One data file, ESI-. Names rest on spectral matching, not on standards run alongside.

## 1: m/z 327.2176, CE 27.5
59.0138 | 2 "C2H3O2-" / 69.0346 | 4 "C4H5O-" / 69.9517 | 3 / 108.0581 | 1 / 119.0865 | 6 "C9H11-"
125.0971 | 5 "C8H13O-" / 127.1133 | 3 / 135.0816 | 2 "C9H11O-" / 137.0972 | 26 "C9H13O-" / 138.1003 | 1
165.0919 | 1 / 171.1027 | 100 "C9H15O3-" / 172.1062 | 7 / 197.1189 | 1 / 201.1133 | 25 "C10H17O4-"
202.1164 | 2 / 213.1131 | 5 "C11H17O4-" / 273.1861 | 1 "C18H25O2- (3 H2O lost)" / 291.1962 | 2 / 309.2074 | 7 "C18H29O4- (H2O lost)"
310.2127 | 1 / 327.2175 | 38 "C18H31O5- precursor"
Call: C18H32O5, seen as [M-H]-: FA 18:2;O3. Belongs to fatty acid.

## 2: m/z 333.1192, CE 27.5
59.0138 | 21 "C2H3O2-" / 61.9883 | 19 / 71.0139 | 7 "C3H3O2-" / 73.0296 | 4 "C3H5O2-" / 83.0138 | 1
85.0296 | 4 / 87.0088 | 1 / 89.0244 | 5 "C3H5O3-" / 95.0141 | 2 / 96.9599 | 2
101.0245 | 5 "C4H5O3-" / 107.0497 | 1 / 109.0660 | 17 "C7H9O-" / 113.0244 | 4 "C5H5O3-" / 119.0349 | 1
119.0499 | 1 / 127.0766 | 100 "C7H11O2-" / 128.0348 | 2 / 128.0799 | 3 / 131.0714 | 2
141.0926 | 1 / 151.0768 | 5 "C9H11O2-" / 155.1074 | 2 / 161.0457 | 1 / 171.0663 | 84 "C8H11O4-"
172.0701 | 4 / 195.0666 | 2 / 195.1018 | 1 / 213.0771 | 4 / 241.1064 | 1
259.1177 | 2 / 271.1079 | 1 / 277.0780 | 1 / 307.8187 | 1
Call: Composition C14H21O9-; not identified further.

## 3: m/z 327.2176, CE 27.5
57.0344 | 11 "C3H5O-" / 59.0137 | 4 / 69.0345 | 8 "C4H5O-" / 71.0138 | 4 / 71.0502 | 28 "C4H7O-"
78.9448 | 2 / 81.0347 | 4 "C5H5O-" / 83.0504 | 14 "C5H7O-" / 95.0504 | 5 "C6H7O-" / 97.0295 | 6 "C5H5O2-"
97.0660 | 19 "C6H9O-" / 99.0088 | 28 "C4H3O3-" / 99.0816 | 18 "C6H11O-" / 101.0969 | 2 / 109.0659 | 4
110.0376 | 4 / 111.1403 | 3 / 123.0816 | 14 "C8H11O-" / 125.0973 | 95 "C8H13O-" / 126.1005 | 3
153.1290 | 3 / 163.1127 | 29 "C11H15O-" / 171.1021 | 9 / 181.1234 | 81 "C11H17O2-" / 182.1260 | 5
207.1026 | 37 / 211.1348 | 3 / 225.1132 | 92 "C12H17O4-" / 226.1166 | 8 / 243.1234 | 6
309.2068 | 4 / 327.2177 | 100 "C18H31O5- precursor"
Call: Likely formula C18H32O5 ([M-H]-, ion C18H31O5-).

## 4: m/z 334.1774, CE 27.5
57.0344 | 4 "C3H5O-" / 59.0138 | 10 "C2H3O2-" / 71.0137 | 4 "C3H3O2-" / 72.0091 | 3 "C2H2NO2-" / 73.0407 | 24 "C2H5N2O-"
83.0251 | 5 "C3H3N2O-" / 85.0294 | 2 / 91.0552 | 5 "C7H7-" / 101.0244 | 2 "C4H5O3-" / 112.0767 | 2 "C6H10NO-"
118.0662 | 2 "C8H8N-" / 129.1035 | 19 "C6H13N2O-" / 130.0873 | 12 "C6H12NO2-" / 135.0456 | 1 / 139.0878 | 4 "C7H11N2O-"
141.1033 | 6 "C7H13N2O-" / 147.0452 | 25 "C9H7O2-" / 148.0486 | 1 / 164.0717 | 54 "C9H10NO2-" / 165.0749 | 3
168.1144 | 7 "C8H14N3O-" / 169.0983 | 17 "C8H13N2O2-" / 173.1179 | 3 / 183.0298 | 2 / 186.1246 | 54 "C8H16N3O2-"
187.1279 | 2 / 194.0464 | 2 / 198.1219 | 2 / 203.0827 | 3 "C11H11N2O2-" / 216.1382 | 5
233.1657 | 14 "C14H21N2O-" / 273.1486 | 2 / 277.1575 | 2 / 290.1870 | 9 / 291.1599 | 4
334.1770 | 100 "C17H24N3O4- precursor"
Call: Composition C17H24N3O4-; not identified further.

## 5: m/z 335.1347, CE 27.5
59.0138 | 100 "C2H3O2-" / 71.0139 | 1 / 113.0249 | 2 / 113.0609 | 56 "C6H9O2-" / 114.0643 | 2
127.0768 | 1 / 161.0456 | 2 / 166.0511 | 1 / 210.0418 | 1 / 275.1142 | 1
Call: Ion formula probably C14H23O9-.

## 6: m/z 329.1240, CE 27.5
59.0138 | 2 / 73.0293 | 1 / 85.0295 | 81 "C4H5O2-" / 86.0331 | 2 / 99.0086 | 1
129.0194 | 100 "C5H5O4-" / 130.0226 | 2 / 137.0974 | 2 / 155.1077 | 28 "C9H15O2-" / 156.1111 | 1
171.1028 | 2 / 199.0974 | 14 "C10H15O4-" / 201.1135 | 1 / 329.1243 | 1 "C15H21O8- precursor"
Call: Ion formula probably C15H21O8-.
Ranked candidates for C14H20O6 [M+HCOO]-: Aspinolide B, CC=CC(=O)OC1C=CC(O)C(O)CCC(=O)OC1C: 0.11 | not listed: 0.89

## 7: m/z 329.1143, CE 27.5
59.0138 | 5 "C2H3O2-" / 71.0139 | 2 / 82.0299 | 11 "C4H4NO-" / 96.9602 | 4 / 106.0663 | 12 "C7H8N-"
108.0453 | 3 / 110.0246 | 2 / 122.0612 | 3 / 128.0350 | 2 / 132.0456 | 32 "C8H6NO-"
133.0534 | 5 / 134.0613 | 44 "C8H8NO-" / 135.0648 | 2 / 136.0404 | 4 "C7H6NO2-" / 149.0484 | 3
160.0404 | 24 "C9H6NO2-" / 161.0483 | 41 "C9H7NO2-•" / 162.0561 | 98 "C9H8NO2-" / 163.0598 | 6 / 176.0349 | 4 "C9H6NO3-"
193.0379 | 63 "C9H7NO4-•" / 194.0423 | 4 / 212.0721 | 8 "C13H10NO2-" / 213.0791 | 4 / 214.0875 | 6 "C13H12NO2-"
226.0868 | 3 / 241.0618 | 10 "C13H9N2O3- (C4H8O2 lost)" / 242.1178 | 5 / 243.1132 | 5 / 257.0927 | 11
268.0974 | 4 / 269.0927 | 9 / 285.1244 | 87 "C16H17N2O3- (CO2 lost)" / 286.1272 | 9 / 311.1044 | 12 "C17H15N2O4- (H2O lost)"
329.1139 | 100 "C17H17N2O5- precursor"
Call: Likely formula C17H18N2O5 ([M-H]-, ion C17H17N2O5-).

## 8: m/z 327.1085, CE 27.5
58.0059 | 2 / 59.0138 | 36 "C2H3O2-" / 71.0138 | 21 "C3H3O2-" / 72.9932 | 3 / 83.0138 | 1
85.0295 | 5 "C4H5O2-" / 89.0244 | 18 "C3H5O3-" / 95.0140 | 1 / 101.0244 | 11 "C4H5O3-" / 103.0554 | 4 "C8H7-"
113.0244 | 6 "C5H5O3-" / 119.0350 | 8 "C4H7O4-" / 119.0500 | 5 "C8H7O-" / 145.0299 | 1 / 147.0452 | 100 "C9H7O2-"
148.0488 | 5 / 165.0558 | 15 "C9H9O3-" / 327.1085 | 54 "C15H19O8- precursor"
Call: Likely formula C15H20O8 ([M-H]-, ion C15H19O8-).
Ranked candidates for C15H20O8 [M-H]-: O=C(O)C(Cc1ccccc1)OC1OC(CO)C(O)C(O)C1O (in silico): 0.22 | not listed: 0.78

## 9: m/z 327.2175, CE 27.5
59.0138 | 2 "C2H3O2-" / 69.0345 | 4 "C4H5O-" / 108.0580 | 1 / 119.0866 | 6 "C9H11-" / 125.0968 | 4 "C8H13O-"
127.1128 | 3 / 135.0818 | 2 "C9H11O-" / 137.0972 | 21 "C9H13O-" / 138.1006 | 1 / 155.1080 | 1 "C9H15O2-"
171.1026 | 100 "C9H15O3-" / 172.1061 | 5 / 201.1132 | 24 "C10H17O4-" / 202.1164 | 2 / 213.1130 | 4 "C11H17O4-"
273.1857 | 1 / 291.1964 | 2 "C18H27O3- (2 H2O lost)" / 309.2068 | 6 / 327.2175 | 40 "C18H31O5- precursor"
Call: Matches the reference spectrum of FA 18:2;O3: C18H32O5, ion [M-H]-. (fatty acid).

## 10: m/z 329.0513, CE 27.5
55.0187 | 5 "C3H3O-" / 59.0137 | 3 / 67.0190 | 1 / 69.0346 | 100 "C4H5O-" / 69.9665 | 3
70.0379 | 3 / 71.0138 | 3 / 72.9930 | 2 / 74.0248 | 2 / 79.0190 | 4
85.0294 | 2 / 95.0137 | 4 / 97.0295 | 21 "C5H5O2-" / 99.0088 | 27 "C4H3O3-" / 104.0350 | 1
111.0087 | 5 "C5H3O3-" / 113.0238 | 1 / 123.0453 | 1 / 141.0196 | 7 "C6H5O4-" / 143.0352 | 1
185.0092 | 35 "C7H5O6-" / 186.0125 | 1 / 203.0196 | 3 / 224.8907 | 1 / 256.2036 | 1
329.0522 | 2 "C13H13O10- precursor"
Call: Ion formula probably C13H13O10-.

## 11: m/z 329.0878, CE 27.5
58.0058 | 4 / 59.0138 | 100 "C2H3O2-" / 69.0344 | 10 "C4H5O-" / 71.0138 | 47 "C3H3O2-" / 74.0248 | 7
85.0296 | 10 "C4H5O2-" / 89.0244 | 47 "C3H5O3-" / 95.0140 | 6 "C5H3O2-" / 99.0089 | 4 "C4H3O3-" / 101.0245 | 25 "C4H5O3-"
104.0353 | 4 / 108.0218 | 7 / 109.0170 | 7 / 109.0294 | 4 "C6H5O2-" / 113.0244 | 20 "C5H5O3-"
115.0878 | 8 / 116.0719 | 7 / 119.0351 | 13 "C4H7O4-" / 123.0088 | 4 / 123.0452 | 16 "C7H7O2-"
130.0873 | 6 / 151.0038 | 7 / 152.0115 | 10 / 166.0270 | 9 / 167.0349 | 92 "C8H7O4-"
181.0501 | 12 / 194.0218 | 5 / 196.0616 | 4 / 209.0456 | 54 "C10H9O5-" / 239.0568 | 6 "C11H11O6- (C3H6O3 lost)"
269.0659 | 13 / 293.1242 | 6 / 295.1297 | 9 / 300.1938 | 4 / 312.1562 | 7
329.0878 | 100 "C14H17O9- precursor"
Call: Composition C14H17O9-; not identified further.

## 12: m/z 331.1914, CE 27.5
57.0345 | 27 "C3H5O-" / 58.0379 | 1 / 59.0139 | 2 "C2H3O2-" / 61.0184 | 1 / 65.0395 | 1
71.0502 | 3 "C4H7O-" / 79.0511 | 1 / 79.0552 | 7 "C6H7-" / 81.0345 | 1 / 83.0502 | 9 "C5H7O-"
97.0662 | 1 "C6H9O-" / 109.0657 | 2 "C7H9O-" / 111.0815 | 1 "C7H11O-" / 119.0867 | 4 "C9H11-" / 121.0655 | 1 "C8H9O-"
123.0815 | 1 "C8H11O-" / 129.0710 | 1 "C10H9-" / 133.0656 | 1 / 133.1024 | 2 "C10H13-" / 135.0817 | 1 "C9H11O-"
137.0972 | 4 "C9H13O-" / 144.0662 | 1 / 145.1025 | 4 "C11H13-" / 149.0971 | 1 "C10H13O-" / 155.1075 | 1
185.1340 | 2 "C14H17-" / 187.1128 | 3 "C13H15O-" / 203.1437 | 2 / 215.8100 | 1 / 225.1658 | 1 "C17H21-"
235.1490 | 1 "C18H19- (C2H8O4 lost)" / 243.1760 | 1 / 251.1806 | 4 "C19H23- (CH4O4 lost)" / 253.1597 | 2 "C18H21O- (C2H6O3 lost)" / 269.1907 | 4
331.1915 | 100 "C20H27O4- precursor"
Call: Likely formula C20H28O4 ([M-H]-, ion C20H27O4-).

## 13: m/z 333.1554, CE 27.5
55.0188 | 1 "C3H3O-" / 57.0345 | 1 "C3H5O-" / 58.0060 | 1 / 59.0138 | 21 "C2H3O2-" / 71.0138 | 16 "C3H3O2-"
72.9932 | 1 "C2HO3-" / 73.0294 | 3 "C3H5O2-" / 83.0138 | 2 "C4H3O2-" / 85.0295 | 8 "C4H5O2-" / 87.0091 | 2 "C3H3O3-"
89.0244 | 6 "C3H5O3-" / 95.0138 | 1 "C5H3O2-" / 95.9521 | 1 / 97.0298 | 1 / 99.0089 | 1 "C4H3O3-"
101.0244 | 11 "C4H5O3-" / 111.0091 | 1 "C5H3O3-" / 113.0245 | 4 "C5H5O3-" / 119.0347 | 1 "C4H7O4-" / 125.0969 | 1
133.8640 | 1 / 134.0376 | 1 / 135.0408 | 1 / 141.0923 | 1 "C8H13O2-" / 149.0605 | 1
150.0643 | 1 / 153.0918 | 3 "C9H13O2-" / 161.0461 | 1 / 164.0717 | 1 / 171.1026 | 21 "C9H15O3-"
172.1061 | 1 / 186.1247 | 1 / 301.1040 | 1 / 315.1451 | 2 "C15H23O7- (H2O lost)" / 316.1469 | 1
333.1560 | 100 "C15H25O8- precursor"
Call: Likely formula C15H26O8 ([M-H]-, ion C15H25O8-).

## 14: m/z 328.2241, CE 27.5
59.0139 | 3 / 66.0348 | 1 / 71.0141 | 2 / 74.0247 | 1 / 83.0504 | 1
114.0566 | 1 / 115.0879 | 10 "C5H11N2O-" / 116.0718 | 26 "C5H10NO2-" / 117.0755 | 1 / 129.1035 | 2
130.0874 | 100 "C6H12NO2-" / 131.0910 | 3 / 149.0242 | 1 / 155.0831 | 1 / 165.0556 | 3
166.0594 | 3 / 167.0348 | 4 "C8H7O4-" / 167.1190 | 5 "C9H15N2O-" / 168.1394 | 1 / 169.1346 | 3
171.1502 | 8 "C9H19N2O-" / 172.1525 | 1 / 181.1341 | 1 / 185.1659 | 20 "C10H21N2O-" / 186.1691 | 1
197.1294 | 11 "C10H17N2O2-" / 211.1455 | 4 "C11H19N2O2-" / 227.1023 | 1 / 273.1696 | 1 / 284.1117 | 1
284.2343 | 18 "C15H30N3O2- (CO2 lost)" / 285.2382 | 1 / 328.2240 | 96 "C16H30N3O4- precursor"
Call: Likely formula C16H31N3O4 ([M-H]-, ion C16H30N3O4-).
Ranked candidates for C16H31N3O4 [M-H]-: Val-Val-Ile, CCC(C)C(NC(=O)C(NC(=O)C(N)C(C)C)C(C)C)C(=O)O: 0.10 | Val-Val-Leu, CC(C)CC(NC(=O)C(NC(=O)C(N)C(C)C)C(C)C)C(=O)O: 0.09 | not listed: 0.81

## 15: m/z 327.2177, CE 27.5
57.0345 | 9 "C3H5O-" / 58.0059 | 3 / 59.0135 | 1 / 70.0843 | 3 / 71.0137 | 1
97.0658 | 2 / 113.0973 | 27 "C7H13O-" / 114.1006 | 1 / 125.0973 | 14 "C8H13O-" / 127.1129 | 11 "C8H15O-"
137.0972 | 4 / 139.1125 | 2 / 141.0919 | 3 / 151.1129 | 4 "C10H15O-" / 153.0918 | 2
155.1082 | 5 "C9H15O2-" / 165.0918 | 4 / 167.1077 | 1 / 169.1236 | 2 / 171.1026 | 10 "C9H15O3-"
172.1053 | 1 / 177.0923 | 1 / 183.1026 | 3 / 195.1024 | 5 "C11H15O3-" / 199.0974 | 4
201.1132 | 96 "C10H17O4-" / 202.1171 | 5 / 213.1132 | 56 "C11H17O4-" / 214.1168 | 4 / 227.1275 | 2
247.2076 | 1 / 291.1967 | 8 "C18H27O3- (2 H2O lost)" / 292.2004 | 2 / 309.2069 | 18 / 310.2104 | 2
327.2176 | 100 "C18H31O5- precursor"
Call: Composition C18H31O5-; not identified further. Likely class: Fatty Acyls.

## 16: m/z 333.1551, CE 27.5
55.0187 | 8 "C3H3O-" / 57.0344 | 4 "C3H5O-" / 59.0138 | 33 "C2H3O2-" / 60.0172 | 1 / 69.0343 | 2
69.9538 | 4 / 69.9575 | 2 / 71.0138 | 43 "C3H3O2-" / 72.9932 | 2 "C2HO3-" / 73.0294 | 19 "C3H5O2-"
73.0407 | 3 / 78.9586 | 2 / 79.9886 | 1 / 83.0139 | 11 "C4H3O2-" / 85.0295 | 24 "C4H5O2-"
86.0012 | 3 / 87.0089 | 2 "C3H3O3-" / 89.0244 | 6 "C3H5O3-" / 95.0138 | 2 "C5H3O2-" / 96.9602 | 1
97.0298 | 2 / 99.0086 | 6 "C4H3O3-" / 100.9692 | 1 / 101.0244 | 44 "C4H5O3-" / 111.0091 | 2 "C5H3O3-"
113.0244 | 18 "C5H5O3-" / 125.0244 | 1 / 129.0193 | 1 / 130.0876 | 5 / 159.0302 | 2 "C6H7O5-"
161.0456 | 8 "C6H9O5-" / 171.1028 | 5 "C9H15O3-" / 216.1394 | 2 / 289.1643 | 5 / 290.1050 | 1
333.1559 | 100 "C15H25O8- precursor"
Call: Likely formula C15H26O8 ([M-H]-, ion C15H25O8-).

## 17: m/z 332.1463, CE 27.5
72.0090 | 7 "C2H2NO2-" / 74.0247 | 47 "C2H4NO2-" / 78.9590 | 9 / 82.0298 | 12 "C4H4NO-" / 96.0091 | 18 "C4H2NO2-"
104.0353 | 60 "C3H6NO3-" / 109.0170 | 6 / 113.0358 | 25 "C4H5N2O2-" / 130.0872 | 8 "C6H12NO2-" / 139.0878 | 95 "C7H11N2O-"
140.0717 | 9 "C7H10NO2-" / 143.1185 | 8 "C7H15N2O-" / 148.0280 | 12 "C7H4N2O2-•" / 153.1033 | 8 "C8H13N2O-" / 155.1190 | 19 "C8H15N2O-"
166.0873 | 53 "C9H12NO2-" / 169.0981 | 10 "C8H13N2O2-" / 179.1189 | 20 "C10H15N2O-" / 186.1244 | 7 "C8H16N3O2-" / 187.1089 | 18 "C8H15N2O3-"
194.0818 | 7 / 205.0980 | 26 "C11H13N2O2-" / 209.1289 | 11 / 217.1192 | 12 "C9H17N2O4-" / 223.1084 | 12
227.1032 | 10 / 235.1086 | 10 "C12H15N2O3- (CH7NO4 lost)" / 252.1349 | 10 / 253.1189 | 24 / 267.0981 | 43
270.1452 | 6 / 284.1242 | 9 / 297.1091 | 100 "C13H17N2O6- (H2O + NH3 lost)" / 314.1358 | 76 "C13H20N3O6- (H2O lost)" / 315.1183 | 10
332.1459 | 51 "C13H22N3O7- precursor"
Call: Likely formula C13H23N3O7 ([M-H]-, ion C13H22N3O7-). Likely class: Polypeptides.
Ranked candidates for C13H23N3O7 [M-H]-: Asp-Leu-Ser, CC(C)CC(NC(=O)C(N)CC(=O)O)C(=O)NC(CO)C(=O)O: 0.21 | Asp-Ile-Ser, CCC(C)C(NC(=O)C(N)CC(=O)O)C(=O)NC(CO)C(=O)O: 0.11 | not listed: 0.68

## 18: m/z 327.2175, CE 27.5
57.0345 | 3 / 59.0137 | 1 / 69.0345 | 3 / 71.0138 | 1 / 83.0504 | 2
84.0217 | 1 / 85.0295 | 12 "C4H5O2-" / 95.0503 | 1 / 97.0298 | 1 / 97.0659 | 4 "C6H9O-"
119.0865 | 1 / 125.0973 | 2 "C8H13O-" / 127.1130 | 3 "C8H15O-" / 137.0974 | 3 "C9H13O-" / 153.0927 | 1
155.1432 | 1 / 165.1278 | 1 / 167.1441 | 1 "C11H19O-" / 171.1027 | 27 "C9H15O3-" / 172.1062 | 2
177.1288 | 2 "C12H17O-" / 183.1393 | 4 "C11H19O2-" / 184.1427 | 1 / 185.1184 | 2 "C10H17O3-" / 193.1235 | 1 "C12H17O2-"
201.1128 | 1 / 209.1181 | 2 "C12H17O3-" / 211.1340 | 25 "C12H19O3-" / 212.1368 | 2 / 221.1179 | 4
229.1445 | 14 "C12H21O4- (C6H10O lost)" / 230.1479 | 1 / 239.1281 | 2 / 291.1969 | 4 "C18H27O3- (2 H2O lost)" / 309.2058 | 1
327.2175 | 100 "C18H31O5- precursor"
Call: FA 18:2;O3, C18H32O5, [M-H]- (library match). Only the carbons, unsaturation and extra oxygens of the chain are known. Compound class: fatty acid.

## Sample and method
Organism listed for the study: Lycium chinense
Acquired on: Q Exactive
Study: Reference metabolome of Lycium chinense, several tissues, redundant spectra removed
